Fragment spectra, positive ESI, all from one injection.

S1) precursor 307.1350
233.096 9 C17H13O+ (C3H6O2 lost)
249.091 25 C17H13O2+ (C3H6O lost)
250.099 20
251.105 9
257.096 8 C19H13O+ (CH6O2 lost)
258.104 19
263.107 14 C18H15O2+ (C2H4O lost)
264.114 10
274.100 27
275.104 7
276.116 8
289.123 62 C20H17O2+ (H2O lost)
290.126 15
307.135 100 precursor
Assignment: Composition C20H19O3+; not identified further. Confidence 0.99. Retention time: 189 s.

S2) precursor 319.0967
245.096 2
247.077 4
248.085 18
249.084 4
259.077 10 C18H11O2+ (C2H4O2 lost)
260.082 4
275.079 6
276.079 15
277.083 5
279.105 4
291.103 100
292.105 20
293.112 3
303.103 5
Assignment: Composition C20H15O4+; not identified further. Confidence 0.98. Retention time: 193 s.

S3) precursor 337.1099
163.038 13 C9H7O3+
248.085 20
261.095 12
267.066 13 C16H11O4+ (C4H6O lost)
276.081 23
278.096 14
279.101 17 C18H15O3+ (C2H2O2 lost)
281.085 9
291.102 100
292.103 30
293.117 25 C19H17O3+ (CO2 lost)
297.114 13
319.098 19 C20H15O4+ (H2O lost)
321.115 21
Assignment: Composition C20H17O5+; not identified further. Confidence 0.98. Retention time: 198 s.

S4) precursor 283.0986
131.083 3
169.065 11 C12H9O+
170.063 2
195.092 4
197.060 20 C13H9O2+ (C4H6O2 lost)
198.067 4
199.074 12 C13H11O2+ (C4H4O2 lost)
200.084 2
223.073 4
225.056 100 C14H9O3+ (C3H6O lost)
226.059 19
227.070 5 C14H11O3+ (C3H4O lost)
265.089 5 C17H13O3+ (H2O lost)
Assignment: Ion C17H15O4+, likely [M+H]+ of C17H14O4; structure open. Confidence 0.92. Retention time: 207 s.

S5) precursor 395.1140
262.101 6
275.106 10 C19H15O2+
277.124 7 C19H17O2+
287.104 5 C20H15O2+
291.103 25
292.099 6
303.103 100 C20H15O3+ (C2H4O4 lost)
304.105 17
305.116 14 C20H17O3+ (C2H2O4 lost)
315.104 11 C21H15O3+ (CH4O4 lost)
317.079 6 C20H13O4+ (C2H6O3 lost)
331.097 5 C21H15O4+ (CH2O2 + H2O lost)
333.114 5 C21H17O4+ (CH2O3 lost)
377.104 13 C22H17O6+ (H2O lost)
Assignment: Ion C22H19O7+, likely [M+H]+ of C22H18O7; structure open. Confidence 0.96. Retention time: 214 s.

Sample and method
Source: Streptomyces sp. QL37
MS platform: microTOF LC
Preparation in this study: Culture extracts diluted 1:10 and analysed by microTOF LC-MS; media controls diluted 1:10 or 1:100.
Medium: minimal medium (MM)
Genotype: overexpression of SARP under ermE promoter
Data set: Streptomyces species QL37 standards
Keywords: standards, pure compounds
Accession: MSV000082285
